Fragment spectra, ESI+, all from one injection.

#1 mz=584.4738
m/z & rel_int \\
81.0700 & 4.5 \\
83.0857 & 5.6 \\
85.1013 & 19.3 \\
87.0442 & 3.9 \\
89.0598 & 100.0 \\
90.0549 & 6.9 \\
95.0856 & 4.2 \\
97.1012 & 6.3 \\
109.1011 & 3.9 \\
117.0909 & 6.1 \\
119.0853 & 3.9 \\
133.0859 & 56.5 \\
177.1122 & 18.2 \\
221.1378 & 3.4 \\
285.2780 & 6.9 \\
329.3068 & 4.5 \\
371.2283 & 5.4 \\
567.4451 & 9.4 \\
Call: The ion is C30H66NO9+. Class: Organooxygen compounds. (p = 1.00). RT = 680 s.
Peaks: 81.0700 C6H9+ | 83.0857 C6H11+ | 85.1013 C6H13+ | 89.0598 C4H9O2+ | 95.0856 C7H11+ | 97.1012 C7H13+ | 117.0909 C6H13O2+ | 177.1122 C8H17O4+ | 285.2780 C18H37O2+ | 371.2283 C16H35O9+ | 567.4451 C30H63O9+

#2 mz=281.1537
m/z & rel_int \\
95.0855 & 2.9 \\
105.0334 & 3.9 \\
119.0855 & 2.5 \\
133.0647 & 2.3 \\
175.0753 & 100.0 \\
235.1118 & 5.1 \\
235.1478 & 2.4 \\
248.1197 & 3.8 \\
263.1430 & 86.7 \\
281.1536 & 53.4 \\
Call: C19H21O2+; most likely C19H20O2 as [M+H]+. No structure assigned. (p = 0.84). RT = 620 s.
Peaks: 175.0753 C11H11O2+ | 235.1118 C17H15O+ | 263.1430 C19H19O+ | 281.1536 C19H21O2+ precursor

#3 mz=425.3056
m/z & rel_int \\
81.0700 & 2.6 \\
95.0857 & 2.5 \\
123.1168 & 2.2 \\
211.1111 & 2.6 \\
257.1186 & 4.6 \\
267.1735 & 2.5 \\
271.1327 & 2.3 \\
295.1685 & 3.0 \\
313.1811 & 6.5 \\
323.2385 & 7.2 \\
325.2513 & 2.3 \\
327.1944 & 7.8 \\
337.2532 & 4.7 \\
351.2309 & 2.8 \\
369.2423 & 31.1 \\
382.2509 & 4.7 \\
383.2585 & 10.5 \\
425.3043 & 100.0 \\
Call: The ion is C28H41O3+. (p = 0.98). RT = 714 s.
Peaks: 81.0700 C6H9+ | 95.0857 C7H11+ | 123.1168 C9H15+ | 211.1111 C15H15O+ | 267.1735 C19H23O+ | 271.1327 C17H19O3+ | 295.1685 C20H23O2+ | 327.1944 C21H27O3+ | 337.2532 C24H33O+ | 351.2309 C24H31O2+ | 369.2423 C24H33O3+ | 382.2509 C25H34O3+• | 383.2585 C25H35O3+ | 425.3043 C28H41O3+ precursor

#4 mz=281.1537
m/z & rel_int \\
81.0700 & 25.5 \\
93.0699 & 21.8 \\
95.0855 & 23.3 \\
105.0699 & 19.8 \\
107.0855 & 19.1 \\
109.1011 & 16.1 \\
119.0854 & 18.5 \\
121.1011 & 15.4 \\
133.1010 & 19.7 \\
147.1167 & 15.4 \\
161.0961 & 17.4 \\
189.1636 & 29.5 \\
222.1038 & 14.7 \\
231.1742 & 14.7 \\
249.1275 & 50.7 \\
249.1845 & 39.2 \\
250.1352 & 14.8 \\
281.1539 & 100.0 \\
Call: The ion is C19H21O2+. (p = 0.97). RT = 645 s.
Peaks: 81.0700 C6H9+ | 93.0699 C7H9+ | 95.0855 C7H11+ | 105.0699 C8H9+ | 107.0855 C8H11+ | 109.1011 C8H13+ | 119.0854 C9H11+ | 147.1167 C11H15+ | 161.0961 C11H13O+ | 222.1038 C16H14O+• | 249.1275 C18H17O+ | 250.1352 C18H18O+• | 281.1539 C19H21O2+ precursor

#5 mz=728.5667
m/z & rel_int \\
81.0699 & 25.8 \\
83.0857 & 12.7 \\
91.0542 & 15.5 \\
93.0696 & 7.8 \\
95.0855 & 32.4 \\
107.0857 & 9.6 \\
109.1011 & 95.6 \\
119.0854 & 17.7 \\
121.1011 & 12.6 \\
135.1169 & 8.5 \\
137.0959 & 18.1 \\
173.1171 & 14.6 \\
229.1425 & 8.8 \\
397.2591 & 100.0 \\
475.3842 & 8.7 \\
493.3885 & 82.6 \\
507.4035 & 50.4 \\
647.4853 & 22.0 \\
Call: C41H78NO9+; most likely C41H74O9 as [M+NH4]+. No structure assigned. Class: Glycerolipids. (p = 0.98). RT = 692 s.
Peaks: 81.0699 C6H9+ | 83.0857 C6H11+ | 91.0542 C7H7+ | 93.0696 C7H9+ | 95.0855 C7H11+ | 107.0857 C8H11+ | 109.1011 C8H13+ | 119.0854 C9H11+ | 135.1169 C10H15+ | 137.0959 C9H13O+ | 173.1171 C9H17O3+ | 229.1425 C12H21O4+ | 397.2591 C22H37O6+ | 493.3885 C30H53O5+ | 507.4035 C31H55O5+

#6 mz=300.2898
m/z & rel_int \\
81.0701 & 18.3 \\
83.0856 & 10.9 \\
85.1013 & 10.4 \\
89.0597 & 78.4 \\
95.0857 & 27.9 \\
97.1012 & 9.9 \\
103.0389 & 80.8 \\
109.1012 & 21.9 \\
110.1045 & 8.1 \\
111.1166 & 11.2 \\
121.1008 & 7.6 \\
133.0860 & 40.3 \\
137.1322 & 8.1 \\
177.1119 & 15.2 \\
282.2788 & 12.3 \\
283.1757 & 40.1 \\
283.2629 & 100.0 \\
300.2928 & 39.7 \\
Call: The ion is C18H38NO2+. May be an in-source fragment. (p = 0.98). RT = 660 s.
Peaks: 81.0701 C6H9+ | 83.0856 C6H11+ | 85.1013 C6H13+ | 95.0857 C7H11+ | 97.1012 C7H13+ | 109.1012 C8H13+ | 111.1166 C8H15+ | 137.1322 C10H17+ | 282.2788 C18H36NO+ | 283.2629 C18H35O2+ | 300.2928 C18H38NO2+ precursor

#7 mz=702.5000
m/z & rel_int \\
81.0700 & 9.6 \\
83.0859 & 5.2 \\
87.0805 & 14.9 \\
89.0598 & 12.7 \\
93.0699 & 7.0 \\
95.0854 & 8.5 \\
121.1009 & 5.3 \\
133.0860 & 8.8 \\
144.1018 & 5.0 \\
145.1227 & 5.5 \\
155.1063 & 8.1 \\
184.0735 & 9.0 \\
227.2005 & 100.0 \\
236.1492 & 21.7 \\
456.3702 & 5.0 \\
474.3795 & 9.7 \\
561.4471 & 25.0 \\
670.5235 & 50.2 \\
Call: The ion is C34H72NO13+. (p = 0.95). RT = 634 s.
Peaks: 81.0700 C6H9+ | 83.0859 C6H11+ | 87.0805 C5H11O+ | 89.0598 C4H9O2+ | 93.0699 C7H9+ | 95.0854 C7H11+ | 145.1227 C8H17O2+ | 155.1063 C9H15O2+ | 227.2005 C14H27O2+ | 236.1492 C10H22NO5+

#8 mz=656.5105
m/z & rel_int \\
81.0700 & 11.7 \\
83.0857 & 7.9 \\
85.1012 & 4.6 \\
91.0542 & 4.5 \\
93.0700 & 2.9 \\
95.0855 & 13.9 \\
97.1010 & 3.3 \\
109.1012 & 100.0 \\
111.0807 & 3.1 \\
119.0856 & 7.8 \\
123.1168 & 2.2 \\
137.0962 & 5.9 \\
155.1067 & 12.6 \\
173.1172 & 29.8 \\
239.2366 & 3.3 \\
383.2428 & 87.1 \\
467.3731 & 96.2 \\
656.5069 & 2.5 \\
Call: The ion is C37H70NO8+. Class: Glycerolipids. (p = 0.99). RT = 753 s.
Peaks: 81.0700 C6H9+ | 83.0857 C6H11+ | 85.1012 C6H13+ | 91.0542 C7H7+ | 95.0855 C7H11+ | 109.1012 C8H13+ | 119.0856 C9H11+ | 137.0962 C9H13O+ | 155.1067 C9H15O2+ | 173.1172 C9H17O3+ | 383.2428 C21H35O6+ | 467.3731 C28H51O5+ | 656.5069 C37H70NO8+ precursor

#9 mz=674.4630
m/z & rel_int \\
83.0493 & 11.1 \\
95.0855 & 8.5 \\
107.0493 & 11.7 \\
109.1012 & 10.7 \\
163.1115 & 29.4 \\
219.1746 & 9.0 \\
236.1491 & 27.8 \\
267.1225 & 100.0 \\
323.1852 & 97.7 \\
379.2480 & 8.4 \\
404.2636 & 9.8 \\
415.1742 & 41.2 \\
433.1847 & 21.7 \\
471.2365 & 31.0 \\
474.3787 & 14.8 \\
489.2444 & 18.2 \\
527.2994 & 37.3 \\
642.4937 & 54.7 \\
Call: The ion is C39H64NO8+. Class: Benzene and substituted derivatives. (p = 0.94). RT = 661 s.
Peaks: 83.0493 C5H7O+ | 95.0855 C7H11+ | 107.0493 C7H7O+ | 109.1012 C8H13+ | 163.1115 C11H15O+ | 219.1746 C15H23O+ | 236.1491 C10H22NO5+ | 267.1225 C14H19O5+ | 323.1852 C18H27O5+ | 379.2480 C22H35O5+ | 404.2636 C20H38NO7+ | 433.1847 C23H29O8+ | 474.3787 C26H52NO6+

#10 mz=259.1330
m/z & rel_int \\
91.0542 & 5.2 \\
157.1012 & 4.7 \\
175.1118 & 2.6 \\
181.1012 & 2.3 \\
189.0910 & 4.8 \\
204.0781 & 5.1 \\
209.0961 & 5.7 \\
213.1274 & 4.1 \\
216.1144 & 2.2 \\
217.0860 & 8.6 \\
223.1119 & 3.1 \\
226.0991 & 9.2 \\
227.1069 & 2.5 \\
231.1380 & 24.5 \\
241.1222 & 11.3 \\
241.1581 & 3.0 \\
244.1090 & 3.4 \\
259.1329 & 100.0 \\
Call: The ion is C16H19O3+. (p = 1.00). RT = 609 s.
Peaks: 91.0542 C7H7+ | 157.1012 C12H13+ | 175.1118 C12H15O+ | 181.1012 C14H13+ | 189.0910 C12H13O2+ | 204.0781 C12H12O3+• | 209.0961 C15H13O+ | 213.1274 C15H17O+ | 217.0860 C13H13O3+ | 223.1119 C16H15O+ | 226.0991 C15H14O2+• | 227.1069 C15H15O2+ | 231.1380 C15H19O2+ | 241.1222 C16H17O2+ | 244.1090 C15H16O3+• | 259.1329 C16H19O3+ precursor

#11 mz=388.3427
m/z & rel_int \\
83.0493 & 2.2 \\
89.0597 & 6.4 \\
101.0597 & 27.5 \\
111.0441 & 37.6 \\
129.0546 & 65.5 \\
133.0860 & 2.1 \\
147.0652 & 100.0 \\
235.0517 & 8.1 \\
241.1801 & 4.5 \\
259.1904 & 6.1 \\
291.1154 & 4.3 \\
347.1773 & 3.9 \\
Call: Di(2-ethylhexyl) adipate, CCCCC(CC)COC(=O)CCCCC(=O)OCC(CC)CCCC; C22H42O4, [M+NH4]+. No standard was run. Class: Fatty Acyls. (p = 0.91). RT = 715 s.
Peaks: 101.0597 C5H9O2+ | 111.0441 C6H7O2+ | 129.0546 C6H9O3+ | 147.0652 C6H11O4+ | 259.1904 C14H27O4+
Ranked candidates for C22H42O4 [M+NH4]+: Di(2-ethylhexyl) adipate, CCCCC(CC)COC(=O)CCCCC(=O)OCC(CC)CCCC 91% | none of these 9%

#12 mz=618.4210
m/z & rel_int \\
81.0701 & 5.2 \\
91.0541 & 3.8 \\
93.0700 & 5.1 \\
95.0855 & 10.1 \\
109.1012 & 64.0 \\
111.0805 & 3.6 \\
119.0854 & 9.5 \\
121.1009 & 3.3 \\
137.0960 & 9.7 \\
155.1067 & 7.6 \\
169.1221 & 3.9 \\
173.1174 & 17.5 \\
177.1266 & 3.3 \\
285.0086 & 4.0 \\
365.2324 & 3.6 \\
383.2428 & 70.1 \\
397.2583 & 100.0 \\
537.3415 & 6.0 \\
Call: C32H60NO10+; most likely C32H56O10 as [M+NH4]+. No structure assigned. (p = 0.95). RT = 650 s.
Peaks: 81.0701 C6H9+ | 93.0700 C7H9+ | 95.0855 C7H11+ | 109.1012 C8H13+ | 119.0854 C9H11+ | 137.0960 C9H13O+ | 155.1067 C9H15O2+ | 173.1174 C9H17O3+ | 383.2428 C21H35O6+ | 397.2583 C22H37O6+ | 537.3415 C30H49O8+

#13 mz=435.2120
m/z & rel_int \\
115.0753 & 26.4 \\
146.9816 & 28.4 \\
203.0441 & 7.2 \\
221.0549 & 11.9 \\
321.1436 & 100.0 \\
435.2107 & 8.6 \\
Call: C18H37NaO8P+; most likely C18H37O8P as [M+Na]+. No structure assigned. Class: Organic phosphoric acids and derivatives. (p = 0.98). RT = 611 s.
Peaks: 115.0753 C6H11O2+ | 146.9816 C2H5NaO4P+ | 203.0441 C6H13NaO4P+ | 221.0549 C6H15NaO5P+ | 321.1436 C12H27NaO6P+ | 435.2107 C18H37NaO8P+ precursor
Ranked candidates for C18H37O8P [M+Na]+: bis(2-butoxyethyl) 2-(4-oxobutoxy)ethyl phosphate, CCCCOCCOP(=O)(OCCOCCCC)OCCOCCCC=O 11% | CCCCOCCOP(=O)(OCCOCCCC)OCCOC(=O)CCC (in silico) 8% | CCCCOCCOP(=O)(OCCOCCCC)OCCOC(=O)C(C)C (in silico) 3% | none of these 78%

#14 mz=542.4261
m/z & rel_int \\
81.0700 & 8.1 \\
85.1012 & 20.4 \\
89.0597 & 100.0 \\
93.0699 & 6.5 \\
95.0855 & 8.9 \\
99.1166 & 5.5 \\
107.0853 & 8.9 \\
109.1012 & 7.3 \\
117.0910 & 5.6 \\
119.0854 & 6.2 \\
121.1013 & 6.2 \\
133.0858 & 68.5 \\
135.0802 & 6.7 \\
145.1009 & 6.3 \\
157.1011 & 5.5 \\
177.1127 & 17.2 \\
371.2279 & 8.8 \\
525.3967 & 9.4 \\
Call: C27H60NO9+; most likely C27H56O9 as [M+NH4]+. No structure assigned. Class: Organooxygen compounds. (p = 0.96). RT = 638 s.
Peaks: 81.0700 C6H9+ | 85.1012 C6H13+ | 89.0597 C4H9O2+ | 93.0699 C7H9+ | 95.0855 C7H11+ | 99.1166 C7H15+ | 107.0853 C8H11+ | 109.1012 C8H13+ | 117.0910 C6H13O2+ | 119.0854 C9H11+ | 145.1009 C11H13+ | 157.1011 C12H13+ | 177.1127 C8H17O4+ | 371.2279 C16H35O9+
Ranked candidates for C27H56O9 [M+NH4]+: CCCCCCCCCCCOCCOCCOCCOCCOCCOCCOCCOCCO 52% | none of these 48%

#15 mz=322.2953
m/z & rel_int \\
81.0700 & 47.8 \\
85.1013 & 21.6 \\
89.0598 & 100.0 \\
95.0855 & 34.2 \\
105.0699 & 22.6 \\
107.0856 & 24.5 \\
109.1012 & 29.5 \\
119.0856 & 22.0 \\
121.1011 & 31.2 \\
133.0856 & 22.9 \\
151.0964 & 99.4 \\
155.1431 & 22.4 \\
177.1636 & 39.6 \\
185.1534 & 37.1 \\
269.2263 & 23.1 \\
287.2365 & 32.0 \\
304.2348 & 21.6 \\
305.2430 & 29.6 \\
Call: C17H40NO4+; most likely C17H36O4 as [M+NH4]+. No structure assigned. (p = 0.91). RT = 643 s.
Peaks: 81.0700 C6H9+ | 85.1013 C6H13+ | 95.0855 C7H11+ | 105.0699 C8H9+ | 107.0856 C8H11+ | 109.1012 C8H13+ | 119.0856 C9H11+ | 151.0964 C6H15O4+ | 155.1431 C10H19O+ | 177.1636 C13H21+
Ranked candidates for C17H36O4 [M+NH4]+: 2-[2-(2-undecoxyethoxy)ethoxy]ethanol, CCCCCCCCCCCOCCOCCOCCO 47% | none of these 53%

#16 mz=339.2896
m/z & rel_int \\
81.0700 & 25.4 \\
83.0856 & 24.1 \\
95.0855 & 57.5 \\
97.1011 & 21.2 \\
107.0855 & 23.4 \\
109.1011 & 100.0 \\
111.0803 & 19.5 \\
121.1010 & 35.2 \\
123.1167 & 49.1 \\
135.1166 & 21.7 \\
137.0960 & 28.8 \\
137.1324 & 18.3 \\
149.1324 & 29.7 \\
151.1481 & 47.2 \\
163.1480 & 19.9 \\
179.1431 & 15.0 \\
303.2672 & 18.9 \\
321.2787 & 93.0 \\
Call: Level 3: related to FA 18:2, with +C3H6O (+58.0419 Da). Ion C21H39O3+, neutral C21H38O3. The link is tentative. RT = 647 s.
Peaks: 81.0700 C6H9+ | 83.0856 C6H11+ | 95.0855 C7H11+ | 97.1011 C7H13+ | 107.0855 C8H11+ | 109.1011 C8H13+ | 111.0803 C7H11O+ | 123.1167 C9H15+ | 135.1166 C10H15+ | 137.0960 C9H13O+ | 137.1324 C10H17+ | 149.1324 C11H17+ | 151.1481 C11H19+ | 163.1480 C12H19+ | 179.1431 C12H19O+ | 303.2672 C21H35O+ | 321.2787 C21H37O2+

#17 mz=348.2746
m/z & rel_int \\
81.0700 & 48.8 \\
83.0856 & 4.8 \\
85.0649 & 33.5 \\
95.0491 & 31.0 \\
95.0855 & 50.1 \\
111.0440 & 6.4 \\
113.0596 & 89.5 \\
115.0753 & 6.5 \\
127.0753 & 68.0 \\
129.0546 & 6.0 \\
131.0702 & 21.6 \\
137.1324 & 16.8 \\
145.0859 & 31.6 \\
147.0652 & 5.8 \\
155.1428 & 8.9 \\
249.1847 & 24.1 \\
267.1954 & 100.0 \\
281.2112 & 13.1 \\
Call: C18H38NO5+; most likely C18H34O5 as [M+NH4]+. No structure assigned. (p = 0.94). RT = 621 s.
Peaks: 81.0700 C6H9+ | 83.0856 C6H11+ | 85.0649 C5H9O+ | 95.0491 C6H7O+ | 95.0855 C7H11+ | 111.0440 C6H7O2+ | 113.0596 C6H9O2+ | 115.0753 C6H11O2+ | 127.0753 C7H11O2+ | 129.0546 C6H9O3+ | 131.0702 C6H11O3+ | 137.1324 C10H17+ | 145.0859 C7H13O3+ | 147.0652 C6H11O4+ | 155.1428 C10H19O+ | 249.1847 C16H25O2+ | 267.1954 C16H27O3+ | 281.2112 C17H29O3+

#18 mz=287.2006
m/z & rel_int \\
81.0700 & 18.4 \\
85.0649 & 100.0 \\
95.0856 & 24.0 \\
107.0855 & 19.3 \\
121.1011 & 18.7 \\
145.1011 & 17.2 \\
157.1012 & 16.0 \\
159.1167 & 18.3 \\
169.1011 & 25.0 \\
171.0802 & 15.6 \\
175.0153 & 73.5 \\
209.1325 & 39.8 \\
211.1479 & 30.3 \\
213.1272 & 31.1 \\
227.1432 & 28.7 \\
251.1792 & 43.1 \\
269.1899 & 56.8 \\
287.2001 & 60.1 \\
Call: The ion is C19H27O2+. (p = 1.00). RT = 615 s.
Peaks: 81.0700 C6H9+ | 85.0649 C5H9O+ | 95.0856 C7H11+ | 107.0855 C8H11+ | 145.1011 C11H13+ | 157.1012 C12H13+ | 159.1167 C12H15+ | 169.1011 C13H13+ | 171.0802 C12H11O+ | 209.1325 C16H17+ | 211.1479 C16H19+ | 213.1272 C15H17O+ | 227.1432 C16H19O+ | 251.1792 C19H23+ | 269.1899 C19H25O+ | 287.2001 C19H27O2+ precursor

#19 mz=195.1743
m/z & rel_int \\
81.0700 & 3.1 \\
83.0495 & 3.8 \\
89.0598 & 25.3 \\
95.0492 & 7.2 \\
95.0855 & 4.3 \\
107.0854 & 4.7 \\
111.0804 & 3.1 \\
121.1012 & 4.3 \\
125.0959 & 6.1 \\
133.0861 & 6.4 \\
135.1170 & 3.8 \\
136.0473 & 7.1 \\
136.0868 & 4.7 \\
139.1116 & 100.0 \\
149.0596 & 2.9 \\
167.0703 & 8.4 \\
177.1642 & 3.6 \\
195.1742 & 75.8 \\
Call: C13H23O+; most likely C13H22O as [M+H]+. No structure assigned. (p = 0.93). RT = 615 s.
Peaks: 95.0492 C6H7O+ | 95.0855 C7H11+ | 107.0854 C8H11+ | 125.0959 C8H13O+ | 139.1116 C9H15O+ | 195.1742 C13H23O+ precursor

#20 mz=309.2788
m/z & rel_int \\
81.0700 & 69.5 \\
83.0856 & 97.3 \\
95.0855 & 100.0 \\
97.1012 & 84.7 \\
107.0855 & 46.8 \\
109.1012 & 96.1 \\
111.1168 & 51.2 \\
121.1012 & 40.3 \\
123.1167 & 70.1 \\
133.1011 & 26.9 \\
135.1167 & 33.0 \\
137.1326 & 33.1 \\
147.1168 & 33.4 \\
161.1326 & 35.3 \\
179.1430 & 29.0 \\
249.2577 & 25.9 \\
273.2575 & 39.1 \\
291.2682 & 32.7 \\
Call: The ion is C20H37O2+. (p = 1.00). RT = 631 s.
Peaks: 81.0700 C6H9+ | 83.0856 C6H11+ | 95.0855 C7H11+ | 97.1012 C7H13+ | 107.0855 C8H11+ | 109.1012 C8H13+ | 111.1168 C8H15+ | 123.1167 C9H15+ | 135.1167 C10H15+ | 137.1326 C10H17+ | 147.1168 C11H15+ | 161.1326 C12H17+ | 179.1430 C12H19O+ | 249.2577 C18H33+ | 273.2575 C20H33+ | 291.2682 C20H35O+

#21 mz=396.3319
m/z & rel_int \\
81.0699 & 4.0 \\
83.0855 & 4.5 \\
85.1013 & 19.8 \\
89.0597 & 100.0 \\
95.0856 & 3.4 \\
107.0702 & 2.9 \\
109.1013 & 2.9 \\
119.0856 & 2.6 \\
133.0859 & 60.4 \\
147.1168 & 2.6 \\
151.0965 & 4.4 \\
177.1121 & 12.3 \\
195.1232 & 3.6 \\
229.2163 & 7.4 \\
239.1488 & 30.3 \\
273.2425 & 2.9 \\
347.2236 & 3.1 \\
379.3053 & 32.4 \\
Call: C20H46NO6+; most likely C20H42O6 as [M+NH4]+. No structure assigned. (p = 0.95). RT = 623 s.
Peaks: 83.0855 C6H11+ | 85.1013 C6H13+ | 89.0597 C4H9O2+ | 151.0965 C6H15O4+ | 177.1121 C8H17O4+ | 239.1488 C10H23O6+ | 379.3053 C20H43O6+
Ranked candidates for C20H42O6 [M+NH4]+: 2-[2-[2-[2-(2-decoxyethoxy)ethoxy]ethoxy]ethoxy]ethanol, CCCCCCCCCCOCCOCCOCCOCCOCCO 52% | CCCCC(C)CCCCOCCOCCOCCOCCOCCO 6% | CCCCCCC(C)CCOCCOCCOCCOCCOCCO 5% | CC(C)CCCCCCCOCCOCCOCCOCCOCCO 4% | CCCCCC(C)CCCOCCOCCOCCOCCOCCO 4% | none of these 29%

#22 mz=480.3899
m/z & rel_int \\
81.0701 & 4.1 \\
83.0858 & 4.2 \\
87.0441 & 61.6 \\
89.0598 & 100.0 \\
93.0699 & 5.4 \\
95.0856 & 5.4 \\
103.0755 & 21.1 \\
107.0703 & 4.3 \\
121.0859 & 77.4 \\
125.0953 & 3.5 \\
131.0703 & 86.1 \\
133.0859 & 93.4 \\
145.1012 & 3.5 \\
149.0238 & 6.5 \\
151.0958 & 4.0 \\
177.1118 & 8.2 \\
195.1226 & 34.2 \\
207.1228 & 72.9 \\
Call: C25H54NO7+; most likely C25H50O7 as [M+NH4]+. No structure assigned. (p = 0.95). RT = 688 s.
Peaks: 81.0701 C6H9+ | 83.0858 C6H11+ | 87.0441 C4H7O2+ | 93.0699 C7H9+ | 95.0856 C7H11+ | 103.0755 C5H11O2+ | 107.0703 C4H11O3+ | 131.0703 C6H11O3+ | 195.1226 C8H19O5+ | 207.1228 C9H19O5+

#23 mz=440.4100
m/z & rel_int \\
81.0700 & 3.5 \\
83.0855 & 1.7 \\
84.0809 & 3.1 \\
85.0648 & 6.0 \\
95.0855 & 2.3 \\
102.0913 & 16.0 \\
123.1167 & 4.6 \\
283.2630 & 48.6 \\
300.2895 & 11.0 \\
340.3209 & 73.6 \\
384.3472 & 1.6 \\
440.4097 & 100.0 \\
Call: C27H54NO3+; most likely C27H53NO3 as [M+H]+. No structure assigned. Class: Fatty Acyls. (p = 0.97). RT = 639 s.
Peaks: 81.0700 C6H9+ | 84.0809 C5H10N+ | 85.0648 C5H9O+ | 102.0913 C5H12NO+ | 123.1167 C9H15+ | 283.2630 C18H35O2+ | 300.2895 C18H38NO2+ | 340.3209 C21H42NO2+ | 440.4097 C27H54NO3+ precursor
Ranked candidates for C27H53NO3 [M+H]+: CCCCCCCCCCCCCCCC(=O)OCCN1C(C)(C)CC(O)CC1(C)C (in silico) 20% | none of these 80%

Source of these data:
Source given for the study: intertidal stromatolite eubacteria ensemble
Acquired on: Q Exactive
Setting: stromatolite barrage pool
Material: pool water (dissolved organic matter)
Site: S4
Method: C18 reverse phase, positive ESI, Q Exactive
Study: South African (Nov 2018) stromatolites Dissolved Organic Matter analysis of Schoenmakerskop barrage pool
